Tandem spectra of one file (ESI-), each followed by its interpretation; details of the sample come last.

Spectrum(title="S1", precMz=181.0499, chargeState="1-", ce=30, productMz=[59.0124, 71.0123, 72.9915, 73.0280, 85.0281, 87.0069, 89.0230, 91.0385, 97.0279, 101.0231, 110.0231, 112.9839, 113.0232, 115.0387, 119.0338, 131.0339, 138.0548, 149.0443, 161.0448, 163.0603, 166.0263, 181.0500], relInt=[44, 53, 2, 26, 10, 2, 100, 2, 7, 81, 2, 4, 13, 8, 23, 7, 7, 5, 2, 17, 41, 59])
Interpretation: The ion is C9H9O4-. Confidence 1.00. It comes off at 680 s.
Peak assignments: 59.0124 = C2H3O2- | 71.0123 = C3H3O2- | 73.0280 = C3H5O2- | 85.0281 = C4H5O2- (C5H4O2 lost) | 89.0230 = C3H5O3- (C6H4O lost) | 97.0279 = C5H5O2- (C4H4O2 lost) | 101.0231 = C4H5O3- (C5H4O lost) | 113.0232 = C5H5O3- (C4H4O lost) | 115.0387 = C5H7O3- (C4H2O lost) | 131.0339 = C5H7O4- (C4H2 lost) | 181.0500 = precursor

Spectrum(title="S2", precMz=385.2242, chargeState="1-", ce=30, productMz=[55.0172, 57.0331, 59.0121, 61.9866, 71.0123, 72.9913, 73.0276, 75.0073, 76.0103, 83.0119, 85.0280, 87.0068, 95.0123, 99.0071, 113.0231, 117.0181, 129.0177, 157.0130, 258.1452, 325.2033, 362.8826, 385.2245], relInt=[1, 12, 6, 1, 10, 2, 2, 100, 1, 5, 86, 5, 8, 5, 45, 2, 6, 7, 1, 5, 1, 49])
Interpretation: Ion C20H33O7-, likely [M-H]- of C20H34O7; structure open. Confidence 0.99. It comes off at 693 s.
Peak assignments: 57.0331 = C3H5O- | 59.0121 = C2H3O2- | 71.0123 = C3H3O2- | 75.0073 = C2H3O3- | 83.0119 = C4H3O2- | 85.0280 = C4H5O2- | 87.0068 = C3H3O3- | 95.0123 = C5H3O2- | 99.0071 = C4H3O3- | 113.0231 = C5H5O3- | 129.0177 = C5H5O4- | 157.0130 = C6H5O5-

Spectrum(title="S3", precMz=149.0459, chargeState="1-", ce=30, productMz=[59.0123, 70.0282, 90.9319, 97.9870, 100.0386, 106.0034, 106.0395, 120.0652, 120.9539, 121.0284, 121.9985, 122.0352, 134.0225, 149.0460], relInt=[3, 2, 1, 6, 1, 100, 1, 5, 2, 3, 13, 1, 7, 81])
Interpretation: Tentative composition C6H5N4O-. Confidence 0.64. It comes off at 600 s.
Peak assignments: 106.0034 = C4N3O- (C2H5N lost) | 149.0460 = precursor

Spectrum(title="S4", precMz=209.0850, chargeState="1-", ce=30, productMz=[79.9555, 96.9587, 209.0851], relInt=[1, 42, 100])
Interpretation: Ion C8H17O4S-, likely [M-H]- of C8H18O4S; structure open. Class: Organic sulfuric acids and derivatives. Confidence 0.99. It comes off at 640 s.
Peak assignments: 96.9587 = HO4S- | 209.0851 = precursor

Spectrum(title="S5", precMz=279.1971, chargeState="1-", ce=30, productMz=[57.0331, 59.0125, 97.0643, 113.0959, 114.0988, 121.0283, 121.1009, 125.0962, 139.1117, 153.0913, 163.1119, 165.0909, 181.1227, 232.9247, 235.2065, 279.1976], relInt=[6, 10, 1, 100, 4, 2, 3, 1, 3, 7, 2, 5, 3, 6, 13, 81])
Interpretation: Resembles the [M-H]- spectrum of FA 18:3;O (m/z 293.2122); the precursor differs by -CH2. So [M-H]- of C17H28O3. Suggests one CH2 fewer (demethylated form or lower homolog). The link is tentative. It comes off at 829 s.
Peak assignments: 57.0331 = C3H5O- | 59.0125 = C2H3O2- | 113.0959 = C7H13O- | 121.1009 = C9H13- | 125.0962 = C8H13O- | 139.1117 = C9H15O- | 153.0913 = C9H13O2- | 163.1119 = C11H15O- | 165.0909 = C10H13O2- | 181.1227 = C11H17O2- (C6H10O lost) | 235.2065 = C16H27O- (CO2 lost)

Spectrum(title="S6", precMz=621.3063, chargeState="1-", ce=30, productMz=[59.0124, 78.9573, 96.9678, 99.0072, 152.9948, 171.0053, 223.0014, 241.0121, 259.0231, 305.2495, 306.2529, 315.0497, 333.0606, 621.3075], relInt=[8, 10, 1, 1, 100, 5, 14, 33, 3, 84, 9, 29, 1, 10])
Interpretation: The ion is C29H50O12P-. Class: Glycerophospholipids. Confidence 1.00. It comes off at 781 s.
Peak assignments: 59.0124 = C2H3O2- | 78.9573 = O3P- | 152.9948 = C3H6O5P- | 171.0053 = C3H8O6P- | 315.0497 = C16H11O7-

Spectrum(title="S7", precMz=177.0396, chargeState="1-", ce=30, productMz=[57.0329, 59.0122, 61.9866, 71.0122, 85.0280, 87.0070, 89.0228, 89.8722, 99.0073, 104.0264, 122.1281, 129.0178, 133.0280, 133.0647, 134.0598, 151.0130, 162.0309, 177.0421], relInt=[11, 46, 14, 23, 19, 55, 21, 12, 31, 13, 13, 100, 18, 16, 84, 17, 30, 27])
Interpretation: The ion is C6H9O6-. Confidence 1.00. It comes off at 557 s.
Peak assignments: 57.0329 = C3H5O- | 59.0122 = C2H3O2- | 71.0122 = C3H3O2- | 85.0280 = C4H5O2- (C2H4O4 lost) | 87.0070 = C3H3O3- (C3H6O3 lost) | 89.0228 = C3H5O3- (C3H4O3 lost) | 99.0073 = C4H3O3- (C2H6O3 lost) | 129.0178 = C5H5O4- (CH4O2 lost)

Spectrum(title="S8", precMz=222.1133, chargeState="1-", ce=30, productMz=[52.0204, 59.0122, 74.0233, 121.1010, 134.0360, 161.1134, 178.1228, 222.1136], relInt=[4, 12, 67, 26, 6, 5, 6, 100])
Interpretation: Ion C12H16NO3-, likely [M-H]- of C12H17NO3; structure open. Class: Carboxylic acids and derivatives. Confidence 0.82. It comes off at 555 s.
Peak assignments: 59.0122 = C2H3O2- | 74.0233 = C2H4NO2- | 121.1010 = C9H13- | 178.1228 = C11H16NO- (CO2 lost) | 222.1136 = precursor

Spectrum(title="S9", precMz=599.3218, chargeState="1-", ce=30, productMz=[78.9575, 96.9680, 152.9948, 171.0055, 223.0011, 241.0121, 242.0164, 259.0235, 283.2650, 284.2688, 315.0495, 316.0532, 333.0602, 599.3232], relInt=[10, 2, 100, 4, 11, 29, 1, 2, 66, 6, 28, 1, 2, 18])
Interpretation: LPI 18:0, C27H53O12P, [M-H]- (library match). Branching and the place of the chain on the backbone are not determined. Compound class: lysophosphatidylinositol. It comes off at 817 s.
Peak assignments: 78.9575 = O3P- | 96.9680 = H2O4P- | 152.9948 = C3H6O5P- | 259.0235 = C13H7O6-

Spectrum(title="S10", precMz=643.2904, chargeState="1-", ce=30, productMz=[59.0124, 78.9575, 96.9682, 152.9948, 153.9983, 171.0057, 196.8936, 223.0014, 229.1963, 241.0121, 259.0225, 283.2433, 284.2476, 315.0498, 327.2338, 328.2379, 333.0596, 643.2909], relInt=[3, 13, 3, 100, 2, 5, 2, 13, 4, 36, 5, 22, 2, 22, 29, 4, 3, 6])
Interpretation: LPI 22:6, C31H49O12P, [M-H]- (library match). The chain is known only by its carbons and double bonds. (lysophosphatidylinositol). It comes off at 769 s.
Peak assignments: 78.9575 = O3P- | 96.9682 = H2O4P- | 152.9948 = C3H6O5P- | 259.0225 = C13H7O6- | 315.0498 = C16H11O7- | 333.0596 = C16H13O8-

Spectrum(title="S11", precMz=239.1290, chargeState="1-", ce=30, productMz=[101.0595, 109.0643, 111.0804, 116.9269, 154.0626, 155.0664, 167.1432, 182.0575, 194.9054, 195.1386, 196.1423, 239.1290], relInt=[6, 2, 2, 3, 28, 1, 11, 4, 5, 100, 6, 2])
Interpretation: Ion C13H19O4-, likely [M-H]- of C13H20O4; structure open. Confidence 0.99. It comes off at 750 s.
Chance of each structure for C13H20O4 [M-H]-: CC(C)CC(=O)C1=C(O)C(CC(C)C)OC1=O, p=0.07 | CC(C)(C)C(=O)C1(O)OC(=O)C=C1C(C)(C)C (in silico), p=0.07 | other, p=0.86
Peak assignments: 101.0595 = C5H9O2- | 167.1432 = C11H19O- (C2O3 lost) | 195.1386 = C12H19O2- (CO2 lost) | 239.1290 = precursor

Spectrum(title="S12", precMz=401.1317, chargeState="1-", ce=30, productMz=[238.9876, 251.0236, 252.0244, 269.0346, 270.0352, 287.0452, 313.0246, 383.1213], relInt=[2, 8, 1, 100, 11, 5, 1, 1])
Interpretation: Level 4: C21H23FN2O3S | [M-H]-. It comes off at 790 s.
Peak assignments: 287.0452 = C14H11N2O3S-

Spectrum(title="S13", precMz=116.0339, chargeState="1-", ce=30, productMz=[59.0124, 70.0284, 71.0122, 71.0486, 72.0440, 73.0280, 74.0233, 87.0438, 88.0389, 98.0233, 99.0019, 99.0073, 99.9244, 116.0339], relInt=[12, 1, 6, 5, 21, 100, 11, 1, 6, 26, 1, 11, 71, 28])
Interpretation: Ion C4H6NO3-, likely [M-H]- of C4H7NO3; structure open. Confidence 0.96. It comes off at 534 s.
Chance of each structure for C4H7NO3 [M-H]-: Succinamic acid, NC(=O)CCC(=O)O, p=0.30 | 3-amino-2-methyl-3-oxopropanoic acid, CC(C(N)=O)C(=O)O, p=0.05 | other, p=0.65
Peak assignments: 59.0124 = C2H3O2- (C2H3NO lost) | 71.0122 = C3H3O2- (CH3NO lost) | 72.0440 = C3H6NO- (CO2 lost) | 73.0280 = C3H5O2- (HNCO lost) | 74.0233 = C2H4NO2- (C2H2O lost) | 88.0389 = C3H6NO2- (CO lost) | 98.0233 = C4H4NO2- (H2O lost) | 99.0073 = C4H3O3- (NH3 lost) | 116.0339 = precursor

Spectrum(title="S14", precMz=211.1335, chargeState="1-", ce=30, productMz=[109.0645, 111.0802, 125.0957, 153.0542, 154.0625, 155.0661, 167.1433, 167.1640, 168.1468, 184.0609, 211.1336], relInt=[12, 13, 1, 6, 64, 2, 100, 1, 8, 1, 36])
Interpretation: Ion C12H19O3-, likely [M-H]- of C12H20O3; structure open. Confidence 0.99. It comes off at 812 s.
Chance of each structure for C12H20O3 [M-H]-: 2-tert-butyl-5,5-dimethyl-4-oxohex-2-enoic acid, CC(C)(C)C(=O)C=C(C(=O)O)C(C)(C)C, p=0.06 | 3,3-bis(2-methylpropyl)oxolane-2,5-dione, CC(C)CC1(CC(C)C)CC(=O)OC1=O, p=0.06 | 3,5-ditert-butyl-5-hydroxyfuran-2-one, CC(C)(C)C1=CC(O)(C(C)(C)C)OC1=O, p=0.06 | 3,4-ditert-butyloxolane-2,5-dione, CC(C)(C)C1C(=O)OC(=O)C1C(C)(C)C, p=0.03 | other, p=0.79
Peak assignments: 109.0645 = C7H9O- | 111.0802 = C7H11O- | 153.0542 = C8H9O3- (C4H10 lost) | 167.1433 = C11H19O- (CO2 lost) | 211.1336 = precursor

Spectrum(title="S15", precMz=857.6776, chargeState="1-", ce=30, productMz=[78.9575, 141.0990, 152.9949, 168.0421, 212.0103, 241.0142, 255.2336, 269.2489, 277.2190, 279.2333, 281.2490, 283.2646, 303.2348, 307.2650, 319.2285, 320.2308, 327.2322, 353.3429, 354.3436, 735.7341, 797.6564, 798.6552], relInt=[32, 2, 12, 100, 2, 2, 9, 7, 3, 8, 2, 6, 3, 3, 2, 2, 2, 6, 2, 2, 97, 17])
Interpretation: Lipid SM 42:2;O2 (C47H93N2O6P, [M+HCOO]-); chains and positions are not fixed. Confidence 0.95. It comes off at 823 s.
Peak assignments: 78.9575 = O3P- | 152.9949 = C3H6O5P- | 168.0421 = C4H11NO4P-

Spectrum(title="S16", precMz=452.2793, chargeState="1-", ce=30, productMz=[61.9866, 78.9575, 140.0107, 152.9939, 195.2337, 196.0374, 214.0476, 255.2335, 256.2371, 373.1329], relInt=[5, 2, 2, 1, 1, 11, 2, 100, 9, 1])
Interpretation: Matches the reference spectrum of LPE 16:0: C21H44NO7P, ion [M-H]-. Class: lysophosphatidylethanolamine. It comes off at 750 s.
Peak assignments: 78.9575 = O3P- | 140.0107 = C2H7NO4P- | 152.9939 = C3H6O5P-

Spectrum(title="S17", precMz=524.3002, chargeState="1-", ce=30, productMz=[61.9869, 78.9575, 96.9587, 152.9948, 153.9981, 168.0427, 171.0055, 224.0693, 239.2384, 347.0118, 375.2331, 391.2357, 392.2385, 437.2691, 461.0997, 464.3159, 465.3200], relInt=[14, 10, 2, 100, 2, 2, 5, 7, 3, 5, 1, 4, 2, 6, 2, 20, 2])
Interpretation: The ion is C24H47NO9P-. Class: Glycerophospholipids. Confidence 1.00. It comes off at 821 s.
Peak assignments: 78.9575 = O3P- | 152.9948 = C3H6O5P- | 171.0055 = C3H8O6P- | 224.0693 = C14H10NO2- | 391.2357 = C23H36O3P-

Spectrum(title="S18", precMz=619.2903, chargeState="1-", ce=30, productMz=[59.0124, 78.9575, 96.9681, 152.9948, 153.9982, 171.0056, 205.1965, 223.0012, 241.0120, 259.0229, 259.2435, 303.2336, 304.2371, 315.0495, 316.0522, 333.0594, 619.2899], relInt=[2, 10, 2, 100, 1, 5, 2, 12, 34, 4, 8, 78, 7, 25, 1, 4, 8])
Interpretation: The ion is C29H48O12P-. Class: Glycerophospholipids. Confidence 1.00. It comes off at 768 s.
Peak assignments: 78.9575 = O3P- | 152.9948 = C3H6O5P- | 315.0495 = C16H11O7- | 619.2899 = precursor

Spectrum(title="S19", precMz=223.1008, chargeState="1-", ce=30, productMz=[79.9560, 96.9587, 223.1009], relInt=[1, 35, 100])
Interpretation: Ion C9H19O4S-, likely [M-H]- of C9H20O4S; structure open. Class: Organic sulfuric acids and derivatives. Confidence 0.99. It comes off at 683 s.
Chance of each structure for C9H20O4S [M-H]-: Monononyl sulfate, CCCCCCCCCOS(=O)(=O)O, p=0.11 | 7-methyloctyl hydrogen sulfate, CC(C)CCCCCCOS(=O)(=O)O, p=0.03 | 3-methyloctyl hydrogen sulfate, CCCCCC(C)CCOS(=O)(=O)O, p=0.03 | other, p=0.83
Peak assignments: 96.9587 = HO4S- | 223.1009 = precursor

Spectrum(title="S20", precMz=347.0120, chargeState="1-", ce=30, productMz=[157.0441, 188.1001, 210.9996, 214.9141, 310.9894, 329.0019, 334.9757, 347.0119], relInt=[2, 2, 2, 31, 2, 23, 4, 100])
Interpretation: No annotation. It comes off at 817 s.

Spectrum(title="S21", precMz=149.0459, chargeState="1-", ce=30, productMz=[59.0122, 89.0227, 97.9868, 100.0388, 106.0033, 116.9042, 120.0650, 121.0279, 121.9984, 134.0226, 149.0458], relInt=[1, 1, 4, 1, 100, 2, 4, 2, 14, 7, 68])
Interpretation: Level 4: C6H5N4O-. It comes off at 694 s.
Peak assignments: 106.0033 = C4N3O- (C2H5N lost) | 149.0458 = precursor

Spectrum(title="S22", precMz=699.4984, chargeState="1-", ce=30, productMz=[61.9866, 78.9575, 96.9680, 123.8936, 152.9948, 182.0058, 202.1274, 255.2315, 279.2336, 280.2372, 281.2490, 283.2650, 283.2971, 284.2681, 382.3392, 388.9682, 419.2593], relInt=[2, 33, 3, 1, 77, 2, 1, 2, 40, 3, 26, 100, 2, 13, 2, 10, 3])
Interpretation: Lipid: PA 18:1_18:1 (C39H73O8P, [M-H]-). Chain lengths come from the fragments; sn-positions and double-bond positions are open. It comes off at 822 s.
Peak assignments: 78.9575 = O3P- | 152.9948 = C3H6O5P-

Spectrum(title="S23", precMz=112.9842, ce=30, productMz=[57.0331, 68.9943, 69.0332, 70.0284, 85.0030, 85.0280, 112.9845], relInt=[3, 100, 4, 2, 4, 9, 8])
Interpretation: Not annotated. It comes off at 552 s.

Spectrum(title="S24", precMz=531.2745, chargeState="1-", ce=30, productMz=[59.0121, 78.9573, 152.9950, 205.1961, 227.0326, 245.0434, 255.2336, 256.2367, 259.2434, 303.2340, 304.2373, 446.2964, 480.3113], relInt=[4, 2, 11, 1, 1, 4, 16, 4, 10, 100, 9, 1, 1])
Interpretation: Formula only (level 4): C26H45O9P, [M-H]-. It comes off at 787 s.
Peak assignments: 152.9950 = C3H6O5P-

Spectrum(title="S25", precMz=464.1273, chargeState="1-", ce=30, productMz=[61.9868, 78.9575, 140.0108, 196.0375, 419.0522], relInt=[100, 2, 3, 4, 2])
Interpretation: No confident match or formula. It comes off at 819 s.

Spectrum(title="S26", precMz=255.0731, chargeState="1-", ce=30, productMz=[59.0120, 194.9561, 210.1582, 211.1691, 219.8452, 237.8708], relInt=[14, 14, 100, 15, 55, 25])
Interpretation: Unknown. It comes off at 585 s.

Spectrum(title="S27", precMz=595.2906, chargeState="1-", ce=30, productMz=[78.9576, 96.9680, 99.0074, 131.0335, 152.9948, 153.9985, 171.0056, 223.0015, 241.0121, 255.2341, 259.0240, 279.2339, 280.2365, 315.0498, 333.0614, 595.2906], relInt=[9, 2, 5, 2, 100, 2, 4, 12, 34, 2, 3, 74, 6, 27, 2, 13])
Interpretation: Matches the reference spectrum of LPI 18:2: C27H49O12P, ion [M-H]-. Double-bond position and branching are not determined. Compound class: lysophosphatidylinositol. It comes off at 767 s.
Peak assignments: 78.9576 = O3P- | 96.9680 = H2O4P- | 152.9948 = C3H6O5P- | 315.0498 = C16H11O7-

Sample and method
Source: Mus musculus
MS platform: Thermo Q Exactive Orbitrap
Preparation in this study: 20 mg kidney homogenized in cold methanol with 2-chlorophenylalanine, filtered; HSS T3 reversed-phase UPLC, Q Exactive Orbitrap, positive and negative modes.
Strain: C57BL/6
Method: negative mode
Time: day 21 after surgery
Material: kidney
Treatment: sham surgery
Project: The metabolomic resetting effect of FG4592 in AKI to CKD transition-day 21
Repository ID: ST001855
